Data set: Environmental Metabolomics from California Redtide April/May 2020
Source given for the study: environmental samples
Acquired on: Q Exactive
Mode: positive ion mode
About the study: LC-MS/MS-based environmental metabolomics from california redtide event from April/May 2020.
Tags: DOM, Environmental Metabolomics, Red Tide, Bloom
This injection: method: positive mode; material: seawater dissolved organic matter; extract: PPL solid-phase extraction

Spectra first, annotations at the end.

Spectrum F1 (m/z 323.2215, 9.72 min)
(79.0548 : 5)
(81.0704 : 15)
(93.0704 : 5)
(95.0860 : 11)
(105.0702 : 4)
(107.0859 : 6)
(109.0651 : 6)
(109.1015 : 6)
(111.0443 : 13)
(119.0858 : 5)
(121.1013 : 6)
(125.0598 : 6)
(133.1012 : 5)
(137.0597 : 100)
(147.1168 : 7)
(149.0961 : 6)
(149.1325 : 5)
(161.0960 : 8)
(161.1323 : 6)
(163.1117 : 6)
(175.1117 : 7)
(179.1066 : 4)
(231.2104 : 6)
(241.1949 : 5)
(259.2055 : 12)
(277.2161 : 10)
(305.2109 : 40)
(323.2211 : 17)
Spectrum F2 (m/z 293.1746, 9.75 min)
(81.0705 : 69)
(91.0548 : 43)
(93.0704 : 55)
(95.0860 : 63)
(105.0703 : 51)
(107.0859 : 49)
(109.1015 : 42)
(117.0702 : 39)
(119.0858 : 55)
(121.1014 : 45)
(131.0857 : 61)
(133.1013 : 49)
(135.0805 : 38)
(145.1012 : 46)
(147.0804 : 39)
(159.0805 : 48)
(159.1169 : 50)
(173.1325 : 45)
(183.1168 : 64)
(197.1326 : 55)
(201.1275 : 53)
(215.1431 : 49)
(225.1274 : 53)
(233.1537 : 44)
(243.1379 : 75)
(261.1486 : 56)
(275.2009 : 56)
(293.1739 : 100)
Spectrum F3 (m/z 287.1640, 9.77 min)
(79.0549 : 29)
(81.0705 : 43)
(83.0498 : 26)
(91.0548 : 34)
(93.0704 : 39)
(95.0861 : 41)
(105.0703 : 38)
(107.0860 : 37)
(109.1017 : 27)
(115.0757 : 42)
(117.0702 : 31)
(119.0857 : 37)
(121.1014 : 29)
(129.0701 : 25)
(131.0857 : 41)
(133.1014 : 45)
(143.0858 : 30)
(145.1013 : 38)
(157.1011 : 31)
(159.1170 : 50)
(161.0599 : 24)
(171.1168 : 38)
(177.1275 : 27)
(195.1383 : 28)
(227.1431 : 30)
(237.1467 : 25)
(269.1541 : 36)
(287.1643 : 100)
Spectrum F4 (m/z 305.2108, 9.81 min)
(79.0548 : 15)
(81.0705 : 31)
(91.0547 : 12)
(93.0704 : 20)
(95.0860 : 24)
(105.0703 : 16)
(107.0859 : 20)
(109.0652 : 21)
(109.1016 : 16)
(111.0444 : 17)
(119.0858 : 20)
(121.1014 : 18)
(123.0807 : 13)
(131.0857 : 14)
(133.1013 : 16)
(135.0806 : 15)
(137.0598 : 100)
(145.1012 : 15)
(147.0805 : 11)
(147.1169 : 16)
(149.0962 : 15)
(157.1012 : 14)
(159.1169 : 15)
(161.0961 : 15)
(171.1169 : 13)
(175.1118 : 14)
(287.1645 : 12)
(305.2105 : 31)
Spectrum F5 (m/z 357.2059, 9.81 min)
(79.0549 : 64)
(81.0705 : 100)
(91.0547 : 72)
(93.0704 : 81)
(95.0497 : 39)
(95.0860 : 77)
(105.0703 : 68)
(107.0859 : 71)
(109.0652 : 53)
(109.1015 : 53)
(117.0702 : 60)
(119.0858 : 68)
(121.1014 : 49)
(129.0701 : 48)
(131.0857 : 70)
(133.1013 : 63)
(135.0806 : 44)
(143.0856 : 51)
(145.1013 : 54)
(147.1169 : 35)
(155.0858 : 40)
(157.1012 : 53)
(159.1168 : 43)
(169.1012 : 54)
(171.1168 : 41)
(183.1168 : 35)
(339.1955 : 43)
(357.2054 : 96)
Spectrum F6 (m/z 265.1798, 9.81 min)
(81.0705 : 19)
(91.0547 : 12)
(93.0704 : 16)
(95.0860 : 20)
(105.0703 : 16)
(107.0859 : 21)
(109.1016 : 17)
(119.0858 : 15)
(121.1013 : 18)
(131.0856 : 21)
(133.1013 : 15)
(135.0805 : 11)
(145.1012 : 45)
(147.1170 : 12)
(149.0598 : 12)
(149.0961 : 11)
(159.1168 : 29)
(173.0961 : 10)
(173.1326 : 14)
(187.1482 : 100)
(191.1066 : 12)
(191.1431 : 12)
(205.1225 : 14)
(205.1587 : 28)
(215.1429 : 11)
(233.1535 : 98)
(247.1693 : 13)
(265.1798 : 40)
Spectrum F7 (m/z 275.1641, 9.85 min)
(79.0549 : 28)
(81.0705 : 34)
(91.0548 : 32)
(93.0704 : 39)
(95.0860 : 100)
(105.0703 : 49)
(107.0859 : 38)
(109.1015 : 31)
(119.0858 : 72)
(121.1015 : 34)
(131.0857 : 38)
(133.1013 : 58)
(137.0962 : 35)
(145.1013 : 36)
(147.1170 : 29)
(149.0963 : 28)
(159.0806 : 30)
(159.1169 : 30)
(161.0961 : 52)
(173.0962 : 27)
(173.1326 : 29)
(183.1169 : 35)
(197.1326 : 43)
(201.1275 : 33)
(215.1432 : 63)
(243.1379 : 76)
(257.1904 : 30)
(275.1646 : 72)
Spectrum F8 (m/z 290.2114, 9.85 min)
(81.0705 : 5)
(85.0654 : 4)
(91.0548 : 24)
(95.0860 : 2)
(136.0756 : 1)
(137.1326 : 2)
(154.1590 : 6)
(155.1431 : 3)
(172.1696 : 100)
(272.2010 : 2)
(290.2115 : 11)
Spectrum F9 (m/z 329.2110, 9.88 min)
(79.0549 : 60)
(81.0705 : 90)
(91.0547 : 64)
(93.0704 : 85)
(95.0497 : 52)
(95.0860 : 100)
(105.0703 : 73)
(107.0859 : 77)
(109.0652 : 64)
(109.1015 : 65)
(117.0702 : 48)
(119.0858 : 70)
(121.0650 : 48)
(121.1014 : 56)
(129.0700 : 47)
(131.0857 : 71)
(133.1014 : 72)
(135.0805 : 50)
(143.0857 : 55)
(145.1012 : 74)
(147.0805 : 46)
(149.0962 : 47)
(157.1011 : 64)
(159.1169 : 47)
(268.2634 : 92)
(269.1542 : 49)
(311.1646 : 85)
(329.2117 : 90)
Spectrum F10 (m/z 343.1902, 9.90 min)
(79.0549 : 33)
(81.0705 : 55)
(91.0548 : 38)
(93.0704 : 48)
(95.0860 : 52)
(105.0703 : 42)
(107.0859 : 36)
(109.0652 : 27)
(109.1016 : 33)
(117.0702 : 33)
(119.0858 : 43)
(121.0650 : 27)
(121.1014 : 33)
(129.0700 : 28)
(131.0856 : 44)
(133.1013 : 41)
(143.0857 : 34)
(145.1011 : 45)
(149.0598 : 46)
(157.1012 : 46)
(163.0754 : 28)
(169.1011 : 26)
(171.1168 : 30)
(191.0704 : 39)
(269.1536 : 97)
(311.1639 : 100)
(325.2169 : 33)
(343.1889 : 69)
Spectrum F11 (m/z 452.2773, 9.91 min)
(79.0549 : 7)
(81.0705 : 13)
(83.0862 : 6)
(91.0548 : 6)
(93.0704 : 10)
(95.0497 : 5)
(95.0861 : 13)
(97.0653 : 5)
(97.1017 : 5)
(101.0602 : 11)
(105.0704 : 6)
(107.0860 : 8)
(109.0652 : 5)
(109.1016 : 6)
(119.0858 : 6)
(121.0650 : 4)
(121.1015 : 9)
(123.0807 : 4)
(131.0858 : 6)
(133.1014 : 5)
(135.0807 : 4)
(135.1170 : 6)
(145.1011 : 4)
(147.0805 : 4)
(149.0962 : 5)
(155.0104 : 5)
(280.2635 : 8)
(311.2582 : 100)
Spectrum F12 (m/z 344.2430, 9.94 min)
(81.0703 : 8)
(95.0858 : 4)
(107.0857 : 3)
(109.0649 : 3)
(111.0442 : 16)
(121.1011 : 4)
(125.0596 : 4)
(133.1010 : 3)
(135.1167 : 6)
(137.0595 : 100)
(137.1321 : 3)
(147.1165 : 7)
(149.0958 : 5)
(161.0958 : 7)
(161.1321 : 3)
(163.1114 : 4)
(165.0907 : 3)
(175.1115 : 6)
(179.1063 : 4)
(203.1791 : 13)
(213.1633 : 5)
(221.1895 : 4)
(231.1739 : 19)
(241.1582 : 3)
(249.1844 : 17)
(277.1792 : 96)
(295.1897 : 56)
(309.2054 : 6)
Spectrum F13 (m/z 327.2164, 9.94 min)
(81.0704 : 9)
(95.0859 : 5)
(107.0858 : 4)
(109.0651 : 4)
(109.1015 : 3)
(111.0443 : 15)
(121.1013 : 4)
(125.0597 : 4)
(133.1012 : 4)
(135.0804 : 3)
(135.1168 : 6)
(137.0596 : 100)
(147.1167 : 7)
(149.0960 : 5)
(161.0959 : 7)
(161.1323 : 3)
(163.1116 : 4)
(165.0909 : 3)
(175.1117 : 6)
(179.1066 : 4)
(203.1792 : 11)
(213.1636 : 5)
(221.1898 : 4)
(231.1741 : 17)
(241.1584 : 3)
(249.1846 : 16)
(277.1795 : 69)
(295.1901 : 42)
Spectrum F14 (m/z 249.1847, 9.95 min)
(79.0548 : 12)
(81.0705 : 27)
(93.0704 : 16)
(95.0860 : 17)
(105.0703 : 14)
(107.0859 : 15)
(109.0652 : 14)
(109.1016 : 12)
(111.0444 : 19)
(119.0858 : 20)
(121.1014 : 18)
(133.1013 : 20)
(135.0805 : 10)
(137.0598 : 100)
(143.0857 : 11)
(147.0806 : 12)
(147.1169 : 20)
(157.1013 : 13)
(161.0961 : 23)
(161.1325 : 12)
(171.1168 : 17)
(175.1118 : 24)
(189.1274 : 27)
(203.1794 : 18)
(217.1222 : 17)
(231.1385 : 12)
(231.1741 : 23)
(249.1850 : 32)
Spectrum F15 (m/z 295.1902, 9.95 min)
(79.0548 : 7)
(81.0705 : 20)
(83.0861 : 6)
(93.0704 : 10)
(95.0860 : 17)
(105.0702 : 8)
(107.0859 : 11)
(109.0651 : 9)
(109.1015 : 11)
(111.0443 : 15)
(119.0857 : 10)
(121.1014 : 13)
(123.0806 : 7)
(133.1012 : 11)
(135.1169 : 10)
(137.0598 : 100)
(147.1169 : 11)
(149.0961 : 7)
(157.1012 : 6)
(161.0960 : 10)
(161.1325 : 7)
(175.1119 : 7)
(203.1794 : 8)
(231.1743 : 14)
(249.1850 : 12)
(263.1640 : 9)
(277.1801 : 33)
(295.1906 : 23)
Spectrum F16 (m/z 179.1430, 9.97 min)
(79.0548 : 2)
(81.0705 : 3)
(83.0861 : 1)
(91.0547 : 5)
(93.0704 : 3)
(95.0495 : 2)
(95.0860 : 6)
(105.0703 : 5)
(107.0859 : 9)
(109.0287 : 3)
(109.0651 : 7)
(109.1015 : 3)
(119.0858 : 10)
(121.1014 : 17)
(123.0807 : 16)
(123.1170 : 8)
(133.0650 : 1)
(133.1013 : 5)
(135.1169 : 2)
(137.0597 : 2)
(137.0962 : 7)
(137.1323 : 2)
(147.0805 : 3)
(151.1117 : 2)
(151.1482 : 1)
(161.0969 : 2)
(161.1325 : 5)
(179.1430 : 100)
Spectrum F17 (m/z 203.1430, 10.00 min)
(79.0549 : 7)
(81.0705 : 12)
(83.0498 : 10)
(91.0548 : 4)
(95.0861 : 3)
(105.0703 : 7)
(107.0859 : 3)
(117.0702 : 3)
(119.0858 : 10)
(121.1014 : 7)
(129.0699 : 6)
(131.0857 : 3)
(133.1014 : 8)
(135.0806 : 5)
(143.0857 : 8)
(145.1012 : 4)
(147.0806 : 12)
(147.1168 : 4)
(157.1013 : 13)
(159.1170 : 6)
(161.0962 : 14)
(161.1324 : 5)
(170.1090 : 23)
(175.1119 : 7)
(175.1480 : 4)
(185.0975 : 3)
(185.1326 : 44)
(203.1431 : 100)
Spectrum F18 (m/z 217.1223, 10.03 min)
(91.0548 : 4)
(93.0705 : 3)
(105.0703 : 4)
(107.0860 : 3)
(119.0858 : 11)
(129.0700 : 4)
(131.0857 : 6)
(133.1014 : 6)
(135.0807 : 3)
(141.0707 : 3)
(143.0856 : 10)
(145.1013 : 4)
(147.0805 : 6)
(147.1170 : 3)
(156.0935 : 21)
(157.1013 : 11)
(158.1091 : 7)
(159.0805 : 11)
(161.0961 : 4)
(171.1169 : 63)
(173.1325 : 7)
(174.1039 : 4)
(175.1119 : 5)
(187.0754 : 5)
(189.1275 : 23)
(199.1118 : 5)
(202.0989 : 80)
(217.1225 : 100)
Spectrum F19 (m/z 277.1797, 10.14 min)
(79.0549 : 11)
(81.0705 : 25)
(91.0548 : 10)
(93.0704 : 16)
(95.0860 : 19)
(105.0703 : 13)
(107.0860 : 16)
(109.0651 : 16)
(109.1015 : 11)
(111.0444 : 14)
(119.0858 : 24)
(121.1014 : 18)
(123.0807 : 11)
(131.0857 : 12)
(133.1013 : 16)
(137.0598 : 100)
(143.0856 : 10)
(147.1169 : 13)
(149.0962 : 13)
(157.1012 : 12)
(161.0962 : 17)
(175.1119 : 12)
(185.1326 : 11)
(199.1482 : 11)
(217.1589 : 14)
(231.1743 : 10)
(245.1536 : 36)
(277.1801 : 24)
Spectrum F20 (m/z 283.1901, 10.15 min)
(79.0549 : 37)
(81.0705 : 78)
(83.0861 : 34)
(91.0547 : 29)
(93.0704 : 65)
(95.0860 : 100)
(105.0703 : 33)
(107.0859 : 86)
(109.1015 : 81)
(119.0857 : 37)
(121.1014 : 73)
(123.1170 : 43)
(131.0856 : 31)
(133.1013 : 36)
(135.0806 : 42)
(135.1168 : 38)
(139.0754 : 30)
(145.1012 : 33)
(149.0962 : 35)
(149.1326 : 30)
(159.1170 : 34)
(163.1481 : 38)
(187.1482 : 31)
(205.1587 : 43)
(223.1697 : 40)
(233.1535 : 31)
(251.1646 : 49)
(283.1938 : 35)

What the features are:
F1 (323.2215): Likely formula C19H30O4 ([M+H]+, ion C19H31O4+). Confidence 0.76.
Fragment ions: m/z 79.0548 C6H7+; m/z 81.0704 C6H9+; m/z 93.0704 C7H9+; m/z 95.0860 C7H11+; m/z 105.0702 C8H9+; m/z 107.0859 C8H11+; m/z 109.0651 C7H9O+; m/z 109.1015 C8H13+; m/z 111.0443 C6H7O2+; m/z 119.0858 C9H11+; m/z 125.0598 C7H9O2+ (C12H22O2 lost); m/z 137.0597 C8H9O2+ (C11H22O2 lost); m/z 147.1168 C11H15+ (C8H16O4 lost); m/z 149.0961 C10H13O+ (C9H18O3 lost); m/z 149.1325 C11H17+ (C8H14O4 lost); m/z 161.0960 C11H13O+ (C8H18O3 lost); m/z 161.1323 C12H17+ (C7H14O4 lost); m/z 163.1117 C11H15O+ (C8H16O3 lost); m/z 175.1117 C12H15O+ (C7H16O3 lost); m/z 179.1066 C11H15O2+ (C8H16O2 lost); m/z 231.2104 C17H27+ (C2H4O4 lost); m/z 241.1949 C18H25+ (CH6O4 lost); m/z 259.2055 C18H27O+ (CH2O2 + H2O lost); m/z 277.2161 C18H29O2+ (CH2O2 lost); m/z 305.2109 C19H29O3+ (H2O lost); m/z 323.2211 precursor
F2 (293.1746): The ion is C17H25O4+.
Fragment ions: m/z 81.0705 C6H9+; m/z 91.0548 C7H7+; m/z 93.0704 C7H9+; m/z 95.0860 C7H11+ (C10H14O4 lost); m/z 105.0703 C8H9+ (C9H16O4 lost); m/z 107.0859 C8H11+ (C9H14O4 lost); m/z 109.1015 C8H13+ (C9H12O4 lost); m/z 117.0702 C9H9+ (C8H16O4 lost); m/z 119.0858 C9H11+ (C8H14O4 lost); m/z 147.0804 C10H11O+ (C7H14O3 lost); m/z 159.0805 C11H11O+ (C6H14O3 lost); m/z 159.1169 C12H15+ (C5H10O4 lost); m/z 173.1325 C13H17+ (C4H8O4 lost); m/z 183.1168 C14H15+ (C3H10O4 lost); m/z 197.1326 C15H17+ (C2H8O4 lost); m/z 201.1275 C14H17O+ (C3H8O3 lost); m/z 215.1431 C15H19O+ (C2H6O3 lost); m/z 225.1274 C16H17O+ (CH8O3 lost); m/z 233.1537 C15H21O2+ (C2H4O2 lost); m/z 243.1379 C16H19O2+ (CH6O2 lost); m/z 261.1486 C16H21O3+ (CH4O lost); m/z 293.1739 precursor
F3 (287.1640): The ion is C18H23O3+.
Fragment ions: m/z 79.0549 C6H7+; m/z 81.0705 C6H9+; m/z 83.0498 C5H7O+; m/z 91.0548 C7H7+ (C11H16O3 lost); m/z 93.0704 C7H9+ (C11H14O3 lost); m/z 95.0861 C7H11+ (C11H12O3 lost); m/z 105.0703 C8H9+ (C10H14O3 lost); m/z 107.0860 C8H11+ (C10H12O3 lost); m/z 109.1017 C8H13+ (C10H10O3 lost); m/z 115.0757 C6H11O2+ (C12H12O lost); m/z 117.0702 C9H9+ (C9H14O3 lost); m/z 119.0857 C9H11+ (C9H12O3 lost); m/z 129.0701 C10H9+ (C8H14O3 lost); m/z 143.0858 C11H11+ (C7H12O3 lost); m/z 157.1011 C12H13+ (C6H10O3 lost); m/z 159.1170 C12H15+ (C6H8O3 lost); m/z 161.0599 C10H9O2+ (C8H14O lost); m/z 171.1168 C13H15+ (C5H8O3 lost); m/z 177.1275 C12H17O+ (C6H6O2 lost); m/z 195.1383 C12H19O2+ (C6H4O lost); m/z 227.1431 C16H19O+ (C2H4O2 lost); m/z 269.1541 C18H21O2+ (H2O lost); m/z 287.1643 precursor
F4 (305.2108): The ion is C19H29O3+.
Fragment ions: m/z 79.0548 C6H7+; m/z 81.0705 C6H9+; m/z 91.0547 C7H7+; m/z 93.0704 C7H9+; m/z 95.0860 C7H11+; m/z 105.0703 C8H9+; m/z 107.0859 C8H11+ (C11H18O3 lost); m/z 109.0652 C7H9O+ (C12H20O2 lost); m/z 109.1016 C8H13+ (C11H16O3 lost); m/z 111.0444 C6H7O2+ (C13H22O lost); m/z 119.0858 C9H11+ (C10H18O3 lost); m/z 137.0598 C8H9O2+ (C11H20O lost); m/z 147.0805 C10H11O+ (C9H18O2 lost); m/z 147.1169 C11H15+ (C8H14O3 lost); m/z 149.0962 C10H13O+ (C9H16O2 lost); m/z 157.1012 C12H13+ (C7H16O3 lost); m/z 159.1169 C12H15+ (C7H14O3 lost); m/z 161.0961 C11H13O+ (C8H16O2 lost); m/z 171.1169 C13H15+ (C6H14O3 lost); m/z 175.1118 C12H15O+ (C7H14O2 lost); m/z 305.2105 precursor
F5 (357.2059): The ion is C22H29O4+. Confidence 1.00.
Fragment ions: m/z 79.0549 C6H7+; m/z 81.0705 C6H9+; m/z 91.0547 C7H7+; m/z 93.0704 C7H9+; m/z 95.0497 C6H7O+; m/z 95.0860 C7H11+; m/z 105.0703 C8H9+; m/z 107.0859 C8H11+; m/z 109.0652 C7H9O+; m/z 109.1015 C8H13+; m/z 117.0702 C9H9+; m/z 119.0858 C9H11+; m/z 129.0701 C10H9+; m/z 143.0856 C11H11+; m/z 147.1169 C11H15+; m/z 155.0858 C12H11+; m/z 157.1012 C12H13+; m/z 159.1168 C12H15+ (C10H14O4 lost); m/z 169.1012 C13H13+ (C9H16O4 lost); m/z 171.1168 C13H15+ (C9H14O4 lost); m/z 183.1168 C14H15+ (C8H14O4 lost); m/z 339.1955 C22H27O3+ (H2O lost); m/z 357.2054 precursor
F6 (265.1798): Likely formula C16H24O3 ([M+H]+, ion C16H25O3+). Confidence 0.87.
Fragment ions: m/z 81.0705 C6H9+ (C10H16O3 lost); m/z 91.0547 C7H7+ (C9H18O3 lost); m/z 93.0704 C7H9+ (C9H16O3 lost); m/z 95.0860 C7H11+ (C9H14O3 lost); m/z 105.0703 C8H9+ (C8H16O3 lost); m/z 107.0859 C8H11+ (C8H14O3 lost); m/z 109.1016 C8H13+ (C8H12O3 lost); m/z 119.0858 C9H11+ (C7H14O3 lost); m/z 147.1170 C11H15+ (C5H10O3 lost); m/z 149.0598 C9H9O2+ (C7H16O lost); m/z 149.0961 C10H13O+ (C6H12O2 lost); m/z 159.1168 C12H15+ (C4H10O3 lost); m/z 173.1326 C13H17+ (C3H8O3 lost); m/z 187.1482 C14H19+ (C2H6O3 lost); m/z 191.1066 C12H15O2+ (C4H10O lost); m/z 191.1431 C13H19O+ (C3H6O2 lost); m/z 205.1225 C13H17O2+ (C3H8O lost); m/z 205.1587 C14H21O+ (C2H4O2 lost); m/z 215.1429 C15H19O+ (CH6O2 lost); m/z 233.1535 C15H21O2+ (CH4O lost); m/z 247.1693 C16H23O2+ (H2O lost); m/z 265.1798 precursor
F7 (275.1641): The ion is C17H23O3+.
Fragment ions: m/z 79.0549 C6H7+ (C11H16O3 lost); m/z 81.0705 C6H9+ (C11H14O3 lost); m/z 91.0548 C7H7+ (C10H16O3 lost); m/z 93.0704 C7H9+ (C10H14O3 lost); m/z 95.0860 C7H11+ (C10H12O3 lost); m/z 105.0703 C8H9+ (C9H14O3 lost); m/z 107.0859 C8H11+ (C9H12O3 lost); m/z 109.1015 C8H13+ (C9H10O3 lost); m/z 119.0858 C9H11+ (C8H12O3 lost); m/z 137.0962 C9H13O+ (C8H10O2 lost); m/z 147.1170 C11H15+ (C6H8O3 lost); m/z 149.0963 C10H13O+ (C7H10O2 lost); m/z 159.0806 C11H11O+ (C6H12O2 lost); m/z 159.1169 C12H15+ (C5H8O3 lost); m/z 161.0961 C11H13O+ (C6H10O2 lost); m/z 173.0962 C12H13O+ (C5H10O2 lost); m/z 173.1326 C13H17+ (C4H6O3 lost); m/z 183.1169 C14H15+ (C3H8O3 lost); m/z 197.1326 C15H17+ (C2H6O3 lost); m/z 201.1275 C14H17O+ (C3H6O2 lost); m/z 215.1432 C15H19O+ (C2H4O2 lost); m/z 243.1379 C16H19O2+ (CH4O lost); m/z 275.1646 precursor
F8 (290.2114): Likely formula C18H27NO2 ([M+H]+, ion C18H28NO2+). Confidence 0.97.
Fragment ions: m/z 81.0705 C6H9+; m/z 91.0548 C7H7+ (C11H21NO2 lost); m/z 154.1590 C10H20N+ (C8H8O2 lost); m/z 172.1696 C10H22NO+ (C8H6O lost); m/z 290.2115 precursor
F9 (329.2110): The ion is C21H29O3+. Confidence 1.00.
Fragment ions: m/z 79.0549 C6H7+; m/z 81.0705 C6H9+; m/z 91.0547 C7H7+; m/z 93.0704 C7H9+; m/z 95.0497 C6H7O+; m/z 95.0860 C7H11+; m/z 105.0703 C8H9+; m/z 107.0859 C8H11+; m/z 109.0652 C7H9O+; m/z 109.1015 C8H13+; m/z 117.0702 C9H9+; m/z 119.0858 C9H11+; m/z 121.0650 C8H9O+; m/z 129.0700 C10H9+; m/z 143.0857 C11H11+ (C10H18O3 lost); m/z 147.0805 C10H11O+ (C11H18O2 lost); m/z 149.0962 C10H13O+ (C11H16O2 lost); m/z 157.1011 C12H13+ (C9H16O3 lost); m/z 159.1169 C12H15+ (C9H14O3 lost); m/z 269.1542 C18H21O2+ (C3H8O lost); m/z 329.2117 precursor
F10 (343.1902): The ion is C21H27O4+. Confidence 1.00.
Fragment ions: m/z 79.0549 C6H7+; m/z 81.0705 C6H9+; m/z 91.0548 C7H7+; m/z 93.0704 C7H9+; m/z 95.0860 C7H11+; m/z 105.0703 C8H9+; m/z 107.0859 C8H11+; m/z 109.0652 C7H9O+; m/z 109.1016 C8H13+; m/z 117.0702 C9H9+; m/z 119.0858 C9H11+; m/z 121.0650 C8H9O+; m/z 129.0700 C10H9+; m/z 143.0857 C11H11+; m/z 149.0598 C9H9O2+ (C12H18O2 lost); m/z 157.1012 C12H13+ (C9H14O4 lost); m/z 163.0754 C10H11O2+ (C11H16O2 lost); m/z 169.1011 C13H13+ (C8H14O4 lost); m/z 171.1168 C13H15+ (C8H12O4 lost); m/z 191.0704 C11H11O3+ (C10H16O lost); m/z 269.1536 C18H21O2+ (C3H6O2 lost); m/z 311.1639 C20H23O3+ (CH4O lost); m/z 343.1889 precursor
F11 (452.2773): lysophosphatidylethanolamine; LPE 16:1; C21H42NO7P; [M+H]+.
Fragment ions: m/z 79.0549 C6H7+; m/z 81.0705 C6H9+; m/z 83.0862 C6H11+; m/z 91.0548 C7H7+; m/z 93.0704 C7H9+; m/z 95.0497 C6H7O+; m/z 95.0861 C7H11+; m/z 97.0653 C6H9O+; m/z 97.1017 C7H13+; m/z 101.0602 C5H9O2+; m/z 105.0704 C8H9+; m/z 107.0860 C8H11+; m/z 109.0652 C7H9O+; m/z 109.1016 C8H13+; m/z 119.0858 C9H11+; m/z 121.0650 C8H9O+; m/z 135.1170 C10H15+; m/z 149.0962 C10H13O+; m/z 155.0104 C3H8O5P+; m/z 280.2635 C18H34NO+ (C3H9O6P lost); m/z 311.2582 C19H35O3+ (C2H8NO4P lost)
F12 (344.2430): Likely formula C18H30O5 ([M+NH4]+, ion C18H34NO5+).
Possible structures for C18H30O5 [M+NH4]+ (probability): 11-(2-methoxy-3,4-dimethyl-5-oxofuran-2-yl)undecanoic acid, COC1(CCCCCCCCCCC(=O)O)OC(=O)C(C)=C1C: 0.21; COC(=O)CCCCCCCCCCC1(O)OC(=O)C(C)=C1C: 0.05; methyl 13-oxo-13-(2-oxooxolan-3-yl)tridecanoate, COC(=O)CCCCCCCCCCCC(=O)C1CCOC1=O: 0.04; not listed: 0.70
Fragment ions: m/z 81.0703 C6H9+; m/z 111.0442 C6H7O2+; m/z 125.0596 C7H9O2+; m/z 135.1167 C10H15+; m/z 137.0595 C8H9O2+; m/z 147.1165 C11H15+ (C7H19NO5 lost); m/z 149.0958 C10H13O+ (C8H21NO4 lost); m/z 161.0958 C11H13O+ (C7H21NO4 lost); m/z 163.1114 C11H15O+ (C7H19NO4 lost); m/z 175.1115 C12H15O+ (C6H19NO4 lost); m/z 179.1063 C11H15O2+ (C7H19NO3 lost); m/z 203.1791 C15H23+ (C3H11NO5 lost); m/z 213.1633 C16H21+ (C2H13NO5 lost); m/z 221.1895 C15H25O+ (C3H9NO4 lost); m/z 231.1739 C16H23O+ (C2H11NO4 lost); m/z 249.1844 C16H25O2+ (C2H9NO3 lost); m/z 277.1792 C17H25O3+ (CH9NO2 lost); m/z 295.1897 C17H27O4+ (CH7NO lost); m/z 309.2054 C18H29O4+ (H2O + NH3 lost)
F13 (327.2164): The ion is C18H31O5+.
Fragment ions: m/z 81.0704 C6H9+; m/z 95.0859 C7H11+; m/z 111.0443 C6H7O2+; m/z 125.0597 C7H9O2+; m/z 135.1168 C10H15+ (C8H16O5 lost); m/z 137.0596 C8H9O2+ (C10H22O3 lost); m/z 147.1167 C11H15+ (C7H16O5 lost); m/z 149.0960 C10H13O+ (C8H18O4 lost); m/z 161.0959 C11H13O+ (C7H18O4 lost); m/z 163.1116 C11H15O+ (C7H16O4 lost); m/z 175.1117 C12H15O+ (C6H16O4 lost); m/z 203.1792 C15H23+ (C3H8O5 lost); m/z 213.1636 C16H21+ (C2H10O5 lost); m/z 231.1741 C16H23O+ (C2H8O4 lost); m/z 249.1846 C16H25O2+ (C2H6O3 lost); m/z 277.1795 C17H25O3+ (CH6O2 lost); m/z 295.1901 C17H27O4+ (CH4O lost)
F14 (249.1847): The ion is C16H25O2+. Possibly an in-source product of F12.
Fragment ions: m/z 79.0548 C6H7+ (C10H18O2 lost); m/z 81.0705 C6H9+ (C10H16O2 lost); m/z 93.0704 C7H9+ (C9H16O2 lost); m/z 95.0860 C7H11+ (C9H14O2 lost); m/z 105.0703 C8H9+ (C8H16O2 lost); m/z 107.0859 C8H11+ (C8H14O2 lost); m/z 109.0652 C7H9O+ (C9H16O lost); m/z 109.1016 C8H13+ (C8H12O2 lost); m/z 111.0444 C6H7O2+ (C10H18 lost); m/z 119.0858 C9H11+ (C7H14O2 lost); m/z 137.0598 C8H9O2+ (C8H16 lost); m/z 147.0806 C10H11O+ (C6H14O lost); m/z 147.1169 C11H15+ (C5H10O2 lost); m/z 161.0961 C11H13O+ (C5H12O lost); m/z 161.1325 C12H17+ (C4H8O2 lost); m/z 171.1168 C13H15+ (C3H10O2 lost); m/z 175.1118 C12H15O+ (C4H10O lost); m/z 189.1274 C13H17O+ (C3H8O lost); m/z 203.1794 C15H23+ (CH2O2 lost); m/z 231.1741 C16H23O+ (H2O lost); m/z 249.1850 precursor
F15 (295.1902): The ion is C17H27O4+.
Fragment ions: m/z 79.0548 C6H7+; m/z 81.0705 C6H9+; m/z 83.0861 C6H11+; m/z 93.0704 C7H9+; m/z 95.0860 C7H11+; m/z 105.0702 C8H9+ (C9H18O4 lost); m/z 107.0859 C8H11+ (C9H16O4 lost); m/z 109.0651 C7H9O+ (C10H18O3 lost); m/z 109.1015 C8H13+ (C9H14O4 lost); m/z 111.0443 C6H7O2+ (C11H20O2 lost); m/z 119.0857 C9H11+ (C8H16O4 lost); m/z 135.1169 C10H15+ (C7H12O4 lost); m/z 137.0598 C8H9O2+ (C9H18O2 lost); m/z 147.1169 C11H15+ (C6H12O4 lost); m/z 149.0961 C10H13O+ (C7H14O3 lost); m/z 157.1012 C12H13+ (C5H14O4 lost); m/z 161.0960 C11H13O+ (C6H14O3 lost); m/z 161.1325 C12H17+ (C5H10O4 lost); m/z 175.1119 C12H15O+ (C5H12O3 lost); m/z 203.1794 C15H23+ (C2H4O4 lost); m/z 231.1743 C16H23O+ (CH2O2 + H2O lost); m/z 249.1850 C16H25O2+ (CH2O2 lost); m/z 263.1640 C16H23O3+ (CH4O lost); m/z 277.1801 C17H25O3+ (H2O lost); m/z 295.1906 precursor
F16 (179.1430): Likely formula C12H18O ([M+H]+, ion C12H19O+). Confidence 0.78.
Fragment ions: m/z 79.0548 C6H7+ (C6H12O lost); m/z 81.0705 C6H9+ (C6H10O lost); m/z 83.0861 C6H11+ (C6H8O lost); m/z 91.0547 C7H7+ (C5H12O lost); m/z 93.0704 C7H9+ (C5H10O lost); m/z 95.0495 C6H7O+ (C6H12 lost); m/z 95.0860 C7H11+ (C5H8O lost); m/z 105.0703 C8H9+ (C4H10O lost); m/z 107.0859 C8H11+ (C4H8O lost); m/z 109.0651 C7H9O+ (C5H10 lost); m/z 109.1015 C8H13+ (C4H6O lost); m/z 119.0858 C9H11+ (C3H8O lost); m/z 123.1170 C9H15+ (C3H4O lost); m/z 135.1169 C10H15+ (C2H4O lost); m/z 137.0962 C9H13O+ (C3H6 lost); m/z 137.1323 C10H17+ (C2H2O lost); m/z 151.1117 C10H15O+ (C2H4 lost); m/z 151.1482 C11H19+ (CO lost); m/z 161.1325 C12H17+ (H2O lost); m/z 179.1430 precursor
F17 (203.1430): The ion is C14H19O+. Confidence 1.00.
Fragment ions: m/z 79.0549 C6H7+ (C8H12O lost); m/z 81.0705 C6H9+ (C8H10O lost); m/z 83.0498 C5H7O+ (C9H12 lost); m/z 91.0548 C7H7+ (C7H12O lost); m/z 95.0861 C7H11+ (C7H8O lost); m/z 105.0703 C8H9+ (C6H10O lost); m/z 107.0859 C8H11+ (C6H8O lost); m/z 117.0702 C9H9+ (C5H10O lost); m/z 119.0858 C9H11+ (C5H8O lost); m/z 129.0699 C10H9+ (C4H10O lost); m/z 143.0857 C11H11+ (C3H8O lost); m/z 147.0806 C10H11O+ (C4H8 lost); m/z 147.1168 C11H15+ (C3H4O lost); m/z 157.1013 C12H13+ (C2H6O lost); m/z 159.1170 C12H15+ (C2H4O lost); m/z 161.0962 C11H13O+ (C3H6 lost); m/z 161.1324 C12H17+ (C2H2O lost); m/z 170.1090 C13H14+•; m/z 175.1119 C12H15O+ (C2H4 lost); m/z 175.1480 C13H19+ (CO lost); m/z 185.1326 C14H17+ (H2O lost); m/z 203.1431 precursor
F18 (217.1223): The ion is C14H17O2+. Confidence 0.99.
Fragment ions: m/z 91.0548 C7H7+ (C7H10O2 lost); m/z 105.0703 C8H9+ (C6H8O2 lost); m/z 119.0858 C9H11+ (C5H6O2 lost); m/z 129.0700 C10H9+ (C4H8O2 lost); m/z 143.0856 C11H11+ (C3H6O2 lost); m/z 147.0805 C10H11O+ (C4H6O lost); m/z 156.0935 C12H12+•; m/z 157.1013 C12H13+ (C2H4O2 lost); m/z 159.0805 C11H11O+ (C3H6O lost); m/z 161.0961 C11H13O+ (C3H4O lost); m/z 171.1169 C13H15+ (CH2O2 lost); m/z 173.1325 C13H17+ (CO2 lost); m/z 175.1119 C12H15O+ (C2H2O lost); m/z 187.0754 C12H11O2+ (C2H6 lost); m/z 189.1275 C13H17O+ (CO lost); m/z 199.1118 C14H15O+ (H2O lost); m/z 202.0989 C13H14O2+•; m/z 217.1225 precursor
F19 (277.1797): The ion is C17H25O3+.
Fragment ions: m/z 79.0549 C6H7+ (C11H18O3 lost); m/z 81.0705 C6H9+ (C11H16O3 lost); m/z 91.0548 C7H7+ (C10H18O3 lost); m/z 93.0704 C7H9+ (C10H16O3 lost); m/z 95.0860 C7H11+ (C10H14O3 lost); m/z 105.0703 C8H9+ (C9H16O3 lost); m/z 107.0860 C8H11+ (C9H14O3 lost); m/z 109.0651 C7H9O+ (C10H16O2 lost); m/z 109.1015 C8H13+ (C9H12O3 lost); m/z 111.0444 C6H7O2+ (C11H18O lost); m/z 119.0858 C9H11+ (C8H14O3 lost); m/z 137.0598 C8H9O2+ (C9H16O lost); m/z 143.0856 C11H11+ (C6H14O3 lost); m/z 147.1169 C11H15+ (C6H10O3 lost); m/z 149.0962 C10H13O+ (C7H12O2 lost); m/z 157.1012 C12H13+ (C5H12O3 lost); m/z 161.0962 C11H13O+ (C6H12O2 lost); m/z 175.1119 C12H15O+ (C5H10O2 lost); m/z 185.1326 C14H17+ (C3H8O3 lost); m/z 199.1482 C15H19+ (C2H6O3 lost); m/z 217.1589 C15H21O+ (C2H4O2 lost); m/z 231.1743 C16H23O+ (CH2O2 lost); m/z 245.1536 C16H21O2+ (CH4O lost); m/z 277.1801 precursor
F20 (283.1901): The ion is C16H27O4+. Confidence 1.00.
Fragment ions: m/z 79.0549 C6H7+; m/z 81.0705 C6H9+; m/z 83.0861 C6H11+; m/z 91.0547 C7H7+ (C9H20O4 lost); m/z 93.0704 C7H9+ (C9H18O4 lost); m/z 95.0860 C7H11+ (C9H16O4 lost); m/z 105.0703 C8H9+ (C8H18O4 lost); m/z 107.0859 C8H11+ (C8H16O4 lost); m/z 109.1015 C8H13+ (C8H14O4 lost); m/z 119.0857 C9H11+ (C7H16O4 lost); m/z 123.1170 C9H15+ (C7H12O4 lost); m/z 135.1168 C10H15+ (C6H12O4 lost); m/z 139.0754 C8H11O2+ (C8H16O2 lost); m/z 149.0962 C10H13O+ (C6H14O3 lost); m/z 149.1326 C11H17+ (C5H10O4 lost); m/z 163.1481 C12H19+ (C4H8O4 lost); m/z 187.1482 C14H19+ (C2H8O4 lost); m/z 205.1587 C14H21O+ (C2H6O3 lost); m/z 223.1697 C14H23O2+ (C2H4O2 lost); m/z 233.1535 C15H21O2+ (CH6O2 lost); m/z 251.1646 C15H23O3+ (CH4O lost); m/z 283.1938 precursor
